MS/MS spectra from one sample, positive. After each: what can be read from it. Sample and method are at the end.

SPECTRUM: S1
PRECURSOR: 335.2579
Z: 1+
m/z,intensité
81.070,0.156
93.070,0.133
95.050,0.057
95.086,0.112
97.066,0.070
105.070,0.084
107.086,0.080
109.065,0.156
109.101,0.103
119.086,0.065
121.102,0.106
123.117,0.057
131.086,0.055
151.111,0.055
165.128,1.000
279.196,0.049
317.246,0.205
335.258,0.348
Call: The ion is C21H35O3+. Retention time: 6.7 min.
Fragment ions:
- m/z 81.070 C6H9+
- m/z 93.070 C7H9+
- m/z 95.050 C6H7O+
- m/z 95.086 C7H11+
- m/z 97.066 C6H9O+
- m/z 105.070 C8H9+
- m/z 107.086 C8H11+
- m/z 109.065 C7H9O+
- m/z 109.101 C8H13+
- m/z 119.086 C9H11+
- m/z 121.102 C9H13+
- m/z 123.117 C9H15+
- m/z 131.086 C10H11+
- m/z 151.111 C10H15O+ (loss of C11H20O2)
- m/z 165.128 C11H17O+ (loss of C10H18O2)
- m/z 279.196 C17H27O3+ (loss of C4H8)
- m/z 335.258 C21H35O3+ (precursor)

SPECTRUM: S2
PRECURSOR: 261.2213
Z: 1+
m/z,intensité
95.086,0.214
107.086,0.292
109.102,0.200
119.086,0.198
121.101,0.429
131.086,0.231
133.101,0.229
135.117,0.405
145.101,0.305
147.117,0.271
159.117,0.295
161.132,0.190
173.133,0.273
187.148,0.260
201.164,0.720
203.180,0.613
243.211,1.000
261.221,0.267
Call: The ion is C18H29O+. Retention time: 6.7 min.
Fragment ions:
- m/z 95.086 C7H11+ (loss of C11H18O)
- m/z 107.086 C8H11+ (loss of C10H18O)
- m/z 109.102 C8H13+ (loss of C10H16O)
- m/z 119.086 C9H11+ (loss of C9H18O)
- m/z 121.101 C9H13+ (loss of C9H16O)
- m/z 131.086 C10H11+ (loss of C8H18O)
- m/z 133.101 C10H13+ (loss of C8H16O)
- m/z 135.117 C10H15+ (loss of C8H14O)
- m/z 145.101 C11H13+ (loss of C7H16O)
- m/z 147.117 C11H15+ (loss of C7H14O)
- m/z 159.117 C12H15+ (loss of C6H14O)
- m/z 161.132 C12H17+ (loss of C6H12O)
- m/z 173.133 C13H17+ (loss of C5H12O)
- m/z 187.148 C14H19+ (loss of C4H10O)
- m/z 201.164 C15H21+ (loss of C3H8O)
- m/z 203.180 C15H23+ (loss of C3H6O)
- m/z 243.211 C18H27+ (loss of H2O)
- m/z 261.221 C18H29O+ (precursor)

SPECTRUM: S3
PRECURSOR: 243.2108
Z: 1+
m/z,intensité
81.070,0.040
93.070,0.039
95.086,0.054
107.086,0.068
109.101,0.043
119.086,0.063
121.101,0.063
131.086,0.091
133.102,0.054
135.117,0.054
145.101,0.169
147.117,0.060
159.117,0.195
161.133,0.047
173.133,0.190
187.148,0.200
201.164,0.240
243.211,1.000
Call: The ion is C18H27+. Retention time: 6.7 min.
Fragment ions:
- m/z 81.070 C6H9+ (loss of C12H18)
- m/z 93.070 C7H9+ (loss of C11H18)
- m/z 95.086 C7H11+ (loss of C11H16)
- m/z 107.086 C8H11+ (loss of C10H16)
- m/z 109.101 C8H13+ (loss of C10H14)
- m/z 119.086 C9H11+ (loss of C9H16)
- m/z 121.101 C9H13+ (loss of C9H14)
- m/z 131.086 C10H11+ (loss of C8H16)
- m/z 133.102 C10H13+ (loss of C8H14)
- m/z 135.117 C10H15+ (loss of C8H12)
- m/z 145.101 C11H13+ (loss of C7H14)
- m/z 147.117 C11H15+ (loss of C7H12)
- m/z 159.117 C12H15+ (loss of C6H12)
- m/z 161.133 C12H17+ (loss of C6H10)
- m/z 173.133 C13H17+ (loss of C5H10)
- m/z 187.148 C14H19+ (loss of C4H8)
- m/z 201.164 C15H21+ (loss of C3H6)
- m/z 243.211 C18H27+ (precursor)

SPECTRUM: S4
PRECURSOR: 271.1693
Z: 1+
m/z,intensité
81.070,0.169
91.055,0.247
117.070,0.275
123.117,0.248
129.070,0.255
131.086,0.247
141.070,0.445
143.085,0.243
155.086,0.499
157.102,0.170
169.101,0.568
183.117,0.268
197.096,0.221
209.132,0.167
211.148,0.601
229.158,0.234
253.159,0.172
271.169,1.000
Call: The ion is C18H23O2+. Retention time: 6.7 min.
Fragment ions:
- m/z 81.070 C6H9+ (loss of C12H14O2)
- m/z 91.055 C7H7+ (loss of C11H16O2)
- m/z 117.070 C9H9+ (loss of C9H14O2)
- m/z 123.117 C9H15+ (loss of C9H8O2)
- m/z 129.070 C10H9+ (loss of C8H14O2)
- m/z 131.086 C10H11+ (loss of C8H12O2)
- m/z 141.070 C11H9+ (loss of C7H14O2)
- m/z 143.085 C11H11+ (loss of C7H12O2)
- m/z 155.086 C12H11+ (loss of C6H12O2)
- m/z 157.102 C12H13+ (loss of C6H10O2)
- m/z 169.101 C13H13+ (loss of C5H10O2)
- m/z 183.117 C14H15+ (loss of C4H8O2)
- m/z 197.096 C14H13O+ (loss of C4H10O)
- m/z 209.132 C16H17+ (loss of C2H6O2)
- m/z 211.148 C16H19+ (loss of C2H4O2)
- m/z 229.158 C16H21O+ (loss of C2H2O)
- m/z 253.159 C18H21O+ (loss of H2O)
- m/z 271.169 C18H23O2+ (precursor)

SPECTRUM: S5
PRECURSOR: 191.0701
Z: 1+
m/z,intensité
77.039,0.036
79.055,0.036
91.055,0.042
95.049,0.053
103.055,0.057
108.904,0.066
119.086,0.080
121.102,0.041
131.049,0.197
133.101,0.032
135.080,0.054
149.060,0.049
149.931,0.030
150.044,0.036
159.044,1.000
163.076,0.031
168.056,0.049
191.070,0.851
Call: The ion is C11H11O3+. Retention time: 6.7 min.
Fragment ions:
- m/z 91.055 C7H7+ (loss of C4H4O3)
- m/z 95.049 C6H7O+ (loss of C5H4O2)
- m/z 103.055 C8H7+ (loss of C3H4O3)
- m/z 119.086 C9H11+ (loss of C2O3)
- m/z 131.049 C9H7O+ (loss of C2H4O2)
- m/z 135.080 C9H11O+ (loss of C2O2)
- m/z 149.060 C9H9O2+ (loss of C2H2O)
- m/z 159.044 C10H7O2+ (loss of CH4O)
- m/z 191.070 C11H11O3+ (precursor)

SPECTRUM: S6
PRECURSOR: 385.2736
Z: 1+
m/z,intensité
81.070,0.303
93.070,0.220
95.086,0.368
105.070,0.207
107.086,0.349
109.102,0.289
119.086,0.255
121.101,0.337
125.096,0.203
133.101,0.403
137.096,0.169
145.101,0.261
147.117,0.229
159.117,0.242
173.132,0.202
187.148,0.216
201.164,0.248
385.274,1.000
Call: The ion is C25H37O3+. Class: Prenol lipids. Retention time: 6.8 min.
Fragment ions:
- m/z 81.070 C6H9+
- m/z 93.070 C7H9+
- m/z 95.086 C7H11+
- m/z 105.070 C8H9+
- m/z 107.086 C8H11+
- m/z 109.102 C8H13+
- m/z 119.086 C9H11+
- m/z 121.101 C9H13+
- m/z 125.096 C8H13O+
- m/z 133.101 C10H13+
- m/z 137.096 C9H13O+
- m/z 145.101 C11H13+
- m/z 147.117 C11H15+
- m/z 159.117 C12H15+
- m/z 173.132 C13H17+
- m/z 187.148 C14H19+ (loss of C11H18O3)
- m/z 201.164 C15H21+ (loss of C10H16O3)
- m/z 385.274 C25H37O3+ (precursor)

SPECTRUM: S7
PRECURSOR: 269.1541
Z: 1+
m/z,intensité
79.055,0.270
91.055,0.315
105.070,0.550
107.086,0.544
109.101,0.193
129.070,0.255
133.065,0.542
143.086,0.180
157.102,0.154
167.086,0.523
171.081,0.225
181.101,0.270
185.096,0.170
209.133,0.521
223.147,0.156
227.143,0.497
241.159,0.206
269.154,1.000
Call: The ion is C18H21O2+. Retention time: 6.8 min.
Fragment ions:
- m/z 79.055 C6H7+ (loss of C12H14O2)
- m/z 91.055 C7H7+ (loss of C11H14O2)
- m/z 105.070 C8H9+ (loss of C10H12O2)
- m/z 107.086 C8H11+ (loss of C10H10O2)
- m/z 109.101 C8H13+ (loss of C10H8O2)
- m/z 129.070 C10H9+ (loss of C8H12O2)
- m/z 133.065 C9H9O+ (loss of C9H12O)
- m/z 143.086 C11H11+ (loss of C7H10O2)
- m/z 157.102 C12H13+ (loss of C6H8O2)
- m/z 167.086 C13H11+ (loss of C5H10O2)
- m/z 171.081 C12H11O+ (loss of C6H10O)
- m/z 181.101 C14H13+ (loss of C4H8O2)
- m/z 185.096 C13H13O+ (loss of C5H8O)
- m/z 209.133 C16H17+ (loss of C2H4O2)
- m/z 227.143 C16H19O+ (loss of C2H2O)
- m/z 241.159 C17H21O+ (loss of CO)
- m/z 269.154 C18H21O2+ (precursor)

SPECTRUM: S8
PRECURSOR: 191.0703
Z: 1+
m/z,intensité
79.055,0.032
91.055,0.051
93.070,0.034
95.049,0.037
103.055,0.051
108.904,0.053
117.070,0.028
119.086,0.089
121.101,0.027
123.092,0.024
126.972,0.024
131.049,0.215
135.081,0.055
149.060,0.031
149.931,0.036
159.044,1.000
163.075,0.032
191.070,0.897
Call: The ion is C11H11O3+. Retention time: 6.8 min.
Fragment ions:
- m/z 91.055 C7H7+ (loss of C4H4O3)
- m/z 103.055 C8H7+ (loss of C3H4O3)
- m/z 119.086 C9H11+ (loss of C2O3)
- m/z 131.049 C9H7O+ (loss of C2H4O2)
- m/z 135.081 C9H11O+ (loss of C2O2)
- m/z 159.044 C10H7O2+ (loss of CH4O)
- m/z 191.070 C11H11O3+ (precursor)

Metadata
Source: Stachytarpheta cayennensis
MS platform: Q Exactive
Preparation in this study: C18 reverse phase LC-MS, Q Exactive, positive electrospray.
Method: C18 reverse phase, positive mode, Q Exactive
Material: plant
Extract: methanol-water (4:1)
Latitude and longitude as deposited: 21.64 N, 158.07 W
Dataset: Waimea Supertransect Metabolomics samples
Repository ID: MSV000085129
